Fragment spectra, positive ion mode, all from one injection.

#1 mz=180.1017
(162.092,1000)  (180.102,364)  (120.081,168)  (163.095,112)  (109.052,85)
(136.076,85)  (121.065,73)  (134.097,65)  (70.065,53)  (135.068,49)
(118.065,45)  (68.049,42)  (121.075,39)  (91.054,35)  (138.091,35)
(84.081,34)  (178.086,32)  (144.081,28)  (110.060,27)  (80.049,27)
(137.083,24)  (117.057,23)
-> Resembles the [M+H]+ spectrum of 5-acetyl-2,6-dimethyl-2,3-dihydro-1H-pyridin-4-one (CC(=O)C1=C(C)NC(C)CC1=O, m/z 168.1019); the precursor differs by +C. Ion C10H14NO2+, neutral C10H13NO2. Treat the relationship as a lead only. Eluted at 543 s.

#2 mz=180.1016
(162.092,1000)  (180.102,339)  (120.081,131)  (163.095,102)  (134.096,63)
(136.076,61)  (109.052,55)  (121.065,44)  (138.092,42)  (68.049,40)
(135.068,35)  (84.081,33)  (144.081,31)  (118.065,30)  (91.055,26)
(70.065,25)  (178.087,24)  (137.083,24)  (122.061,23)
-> Level 3: related to the [M+H]+ ion of 5-acetyl-2,6-dimethyl-2,3-dihydro-1H-pyridin-4-one, CC(=O)C1=C(C)NC(C)CC1=O, with +C (+12.0000 Da). Likely C10H13NO2, observed as [M+H]+. The formula is firmer than the structure. Eluted at 544 s.

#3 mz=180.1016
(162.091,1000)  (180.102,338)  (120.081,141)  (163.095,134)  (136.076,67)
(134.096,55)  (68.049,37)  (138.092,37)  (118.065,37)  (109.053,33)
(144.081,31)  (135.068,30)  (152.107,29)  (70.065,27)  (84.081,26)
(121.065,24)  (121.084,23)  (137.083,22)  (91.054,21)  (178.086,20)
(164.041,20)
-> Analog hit: 5-acetyl-2,6-dimethyl-2,3-dihydro-1H-pyridin-4-one | CC(=O)C1=C(C)NC(C)CC1=O | [M+H]+ | delta +12.0000 | +C. So [M+H]+ of C10H13NO2. The scaffold is a hypothesis. Eluted at 546 s.

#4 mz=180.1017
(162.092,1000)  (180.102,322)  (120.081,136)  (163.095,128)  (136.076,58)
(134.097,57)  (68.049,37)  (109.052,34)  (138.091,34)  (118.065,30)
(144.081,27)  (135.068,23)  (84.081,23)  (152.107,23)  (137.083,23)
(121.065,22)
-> C10H14NO2+; most likely C10H13NO2 as [M+H]+. No structure assigned. Eluted at 547 s.

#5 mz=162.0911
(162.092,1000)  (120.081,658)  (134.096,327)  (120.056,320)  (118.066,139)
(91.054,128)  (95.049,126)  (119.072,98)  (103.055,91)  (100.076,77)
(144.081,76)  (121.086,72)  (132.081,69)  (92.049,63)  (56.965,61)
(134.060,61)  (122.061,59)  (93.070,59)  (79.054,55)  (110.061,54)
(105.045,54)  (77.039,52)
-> The ion is C10H12NO+. Eluted at 552 s.

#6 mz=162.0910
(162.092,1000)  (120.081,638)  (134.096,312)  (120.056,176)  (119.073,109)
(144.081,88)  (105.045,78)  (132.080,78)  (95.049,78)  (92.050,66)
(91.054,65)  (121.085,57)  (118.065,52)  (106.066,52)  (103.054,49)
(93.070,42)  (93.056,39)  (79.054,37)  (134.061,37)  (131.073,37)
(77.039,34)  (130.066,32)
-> The ion is C10H12NO+. Eluted at 553 s.

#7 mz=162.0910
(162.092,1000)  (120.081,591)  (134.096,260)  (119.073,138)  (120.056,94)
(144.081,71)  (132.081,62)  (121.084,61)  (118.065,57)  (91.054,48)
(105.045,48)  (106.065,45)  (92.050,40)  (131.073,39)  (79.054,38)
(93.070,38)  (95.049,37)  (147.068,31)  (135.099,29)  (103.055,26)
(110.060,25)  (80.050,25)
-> The ion is C10H12NO+. Eluted at 556 s.

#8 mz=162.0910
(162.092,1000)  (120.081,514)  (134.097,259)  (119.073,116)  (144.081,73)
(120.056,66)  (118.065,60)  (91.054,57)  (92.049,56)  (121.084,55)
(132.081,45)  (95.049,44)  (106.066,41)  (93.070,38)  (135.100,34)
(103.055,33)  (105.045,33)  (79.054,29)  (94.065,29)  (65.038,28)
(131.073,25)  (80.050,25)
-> The ion is C10H12NO+. Eluted at 558 s.

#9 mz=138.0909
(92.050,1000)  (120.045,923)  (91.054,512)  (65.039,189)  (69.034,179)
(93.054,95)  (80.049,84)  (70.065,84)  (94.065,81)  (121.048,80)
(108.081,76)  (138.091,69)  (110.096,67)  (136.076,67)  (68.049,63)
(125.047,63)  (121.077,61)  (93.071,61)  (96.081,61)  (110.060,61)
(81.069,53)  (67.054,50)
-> The ion is C8H12NO+. Eluted at 565 s.

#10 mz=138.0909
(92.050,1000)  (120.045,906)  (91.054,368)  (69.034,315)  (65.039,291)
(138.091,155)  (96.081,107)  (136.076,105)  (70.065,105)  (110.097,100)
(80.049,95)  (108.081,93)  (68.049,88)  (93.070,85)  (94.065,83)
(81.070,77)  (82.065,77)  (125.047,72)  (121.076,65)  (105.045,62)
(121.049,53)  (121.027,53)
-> The ion is C8H12NO+. Eluted at 566 s.

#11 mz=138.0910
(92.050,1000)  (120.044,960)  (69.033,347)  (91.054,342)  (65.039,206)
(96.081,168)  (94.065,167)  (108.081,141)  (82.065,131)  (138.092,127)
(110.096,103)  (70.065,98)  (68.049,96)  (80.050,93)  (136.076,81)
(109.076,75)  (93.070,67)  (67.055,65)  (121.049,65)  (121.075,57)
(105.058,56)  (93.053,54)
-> The ion is C8H12NO+. Eluted at 568 s.

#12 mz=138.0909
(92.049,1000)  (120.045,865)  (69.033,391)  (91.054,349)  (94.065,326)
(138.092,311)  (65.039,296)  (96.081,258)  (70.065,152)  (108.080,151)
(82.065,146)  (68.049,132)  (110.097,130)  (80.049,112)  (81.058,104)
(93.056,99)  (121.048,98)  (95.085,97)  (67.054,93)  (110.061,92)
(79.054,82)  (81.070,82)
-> The ion is C8H12NO+. Eluted at 571 s.

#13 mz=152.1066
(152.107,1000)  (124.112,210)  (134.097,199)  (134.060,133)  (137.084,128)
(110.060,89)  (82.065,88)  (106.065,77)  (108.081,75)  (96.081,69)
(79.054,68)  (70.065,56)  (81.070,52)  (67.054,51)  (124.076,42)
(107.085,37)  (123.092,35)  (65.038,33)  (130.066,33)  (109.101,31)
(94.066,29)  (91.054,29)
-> C9H14NO+; most likely C9H13NO as [M+H]+. No structure assigned. Eluted at 598 s.

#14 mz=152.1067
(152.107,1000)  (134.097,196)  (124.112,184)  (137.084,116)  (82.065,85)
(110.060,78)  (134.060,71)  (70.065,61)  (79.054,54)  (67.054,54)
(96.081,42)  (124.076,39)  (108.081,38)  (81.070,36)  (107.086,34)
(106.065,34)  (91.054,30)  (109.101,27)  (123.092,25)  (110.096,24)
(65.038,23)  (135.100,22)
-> The ion is C9H14NO+. Eluted at 600 s.

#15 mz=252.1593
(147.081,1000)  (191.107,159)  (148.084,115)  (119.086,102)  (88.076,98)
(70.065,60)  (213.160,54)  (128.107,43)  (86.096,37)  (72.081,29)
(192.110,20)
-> The ion is C14H22NO3+. Likely class: Benzene and substituted derivatives. Eluted at 600 s.

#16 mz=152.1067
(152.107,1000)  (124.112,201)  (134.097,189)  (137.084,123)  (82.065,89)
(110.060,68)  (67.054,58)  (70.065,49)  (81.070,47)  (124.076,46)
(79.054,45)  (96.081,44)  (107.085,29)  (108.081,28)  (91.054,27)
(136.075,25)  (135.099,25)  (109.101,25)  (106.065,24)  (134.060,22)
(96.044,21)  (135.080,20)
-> The ion is C9H14NO+. Eluted at 603 s.

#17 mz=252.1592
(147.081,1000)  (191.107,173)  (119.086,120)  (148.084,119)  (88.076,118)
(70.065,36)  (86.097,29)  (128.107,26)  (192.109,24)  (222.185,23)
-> C14H22NO3+; most likely C14H21NO3 as [M+H]+. No structure assigned. Likely class: Benzene and substituted derivatives. Eluted at 603 s.
Possible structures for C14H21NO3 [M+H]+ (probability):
- 0.40 N,N-bis(2-hydroxyethyl)-2,4,6-trimethylbenzamide, Cc1cc(C)c(C(=O)N(CCO)CCO)c(C)c1
- 0.60 none of these

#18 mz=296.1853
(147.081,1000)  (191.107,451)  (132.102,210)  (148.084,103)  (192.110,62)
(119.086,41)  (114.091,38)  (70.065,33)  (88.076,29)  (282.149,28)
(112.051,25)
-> C16H26NO4+; most likely C16H25NO4 as [M+H]+. No structure assigned. Likely class: Benzene and substituted derivatives. Eluted at 603 s.
Possible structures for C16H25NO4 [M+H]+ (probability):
- 0.19 Cc1cc(C)c(C(=O)OCCN(CCO)CCO)c(C)c1 (in silico)
- 0.81 none of these

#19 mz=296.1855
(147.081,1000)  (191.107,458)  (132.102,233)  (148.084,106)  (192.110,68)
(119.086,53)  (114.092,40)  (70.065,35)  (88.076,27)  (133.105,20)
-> C16H26NO4+; most likely C16H25NO4 as [M+H]+. No structure assigned. Likely class: Benzene and substituted derivatives. Eluted at 605 s.
Possible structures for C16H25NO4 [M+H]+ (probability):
- 0.19 Cc1cc(C)c(C(=O)OCCN(CCO)CCO)c(C)c1 (in silico)
- 0.81 none of these

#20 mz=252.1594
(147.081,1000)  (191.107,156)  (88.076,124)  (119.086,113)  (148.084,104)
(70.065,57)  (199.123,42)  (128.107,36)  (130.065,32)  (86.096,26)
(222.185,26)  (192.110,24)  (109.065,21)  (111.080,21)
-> C14H22NO3+; most likely C14H21NO3 as [M+H]+. No structure assigned. Likely class: Benzene and substituted derivatives. Eluted at 605 s.
Possible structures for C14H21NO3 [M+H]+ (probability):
- 0.40 N,N-bis(2-hydroxyethyl)-2,4,6-trimethylbenzamide, Cc1cc(C)c(C(=O)N(CCO)CCO)c(C)c1
- 0.60 none of these

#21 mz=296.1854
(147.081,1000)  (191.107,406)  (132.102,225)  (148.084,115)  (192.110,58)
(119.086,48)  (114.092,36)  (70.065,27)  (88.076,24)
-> C16H26NO4+; most likely C16H25NO4 as [M+H]+. No structure assigned. Eluted at 606 s.
Possible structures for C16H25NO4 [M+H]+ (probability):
- 0.19 Cc1cc(C)c(C(=O)OCCN(CCO)CCO)c(C)c1 (in silico)
- 0.81 none of these

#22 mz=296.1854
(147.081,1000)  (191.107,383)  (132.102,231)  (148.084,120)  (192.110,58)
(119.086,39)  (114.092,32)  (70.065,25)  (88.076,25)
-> C16H26NO4+; most likely C16H25NO4 as [M+H]+. No structure assigned. Eluted at 608 s.
Possible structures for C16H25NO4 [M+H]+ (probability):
- 0.19 Cc1cc(C)c(C(=O)OCCN(CCO)CCO)c(C)c1 (in silico)
- 0.81 none of these

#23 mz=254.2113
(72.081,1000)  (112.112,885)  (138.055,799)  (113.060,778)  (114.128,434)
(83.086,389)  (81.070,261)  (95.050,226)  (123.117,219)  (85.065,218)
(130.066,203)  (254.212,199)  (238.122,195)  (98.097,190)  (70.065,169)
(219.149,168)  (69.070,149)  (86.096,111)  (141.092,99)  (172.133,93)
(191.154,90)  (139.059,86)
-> The ion is C15H28NO2+. Eluted at 618 s.

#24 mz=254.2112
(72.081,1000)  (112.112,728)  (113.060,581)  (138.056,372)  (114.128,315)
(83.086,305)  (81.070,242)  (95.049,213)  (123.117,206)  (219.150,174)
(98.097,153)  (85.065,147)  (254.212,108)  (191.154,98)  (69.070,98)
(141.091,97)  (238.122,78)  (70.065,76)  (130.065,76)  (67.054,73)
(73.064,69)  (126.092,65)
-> The ion is C15H28NO2+. Eluted at 620 s.

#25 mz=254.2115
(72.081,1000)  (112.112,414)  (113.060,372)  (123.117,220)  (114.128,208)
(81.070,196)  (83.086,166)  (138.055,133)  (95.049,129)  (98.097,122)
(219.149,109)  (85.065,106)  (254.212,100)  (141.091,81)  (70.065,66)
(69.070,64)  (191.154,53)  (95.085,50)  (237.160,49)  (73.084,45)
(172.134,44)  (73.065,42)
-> The ion is C15H28NO2+. Eluted at 622 s.

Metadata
MS platform: maXis
Preparation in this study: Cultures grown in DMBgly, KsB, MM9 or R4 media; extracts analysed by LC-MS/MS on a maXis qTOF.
Sample metadata: run type: medium control; medium: R4
Data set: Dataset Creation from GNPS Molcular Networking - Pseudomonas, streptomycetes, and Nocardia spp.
Tags: paired omics, Pseudomonas, Nocardia, Streptomycetes
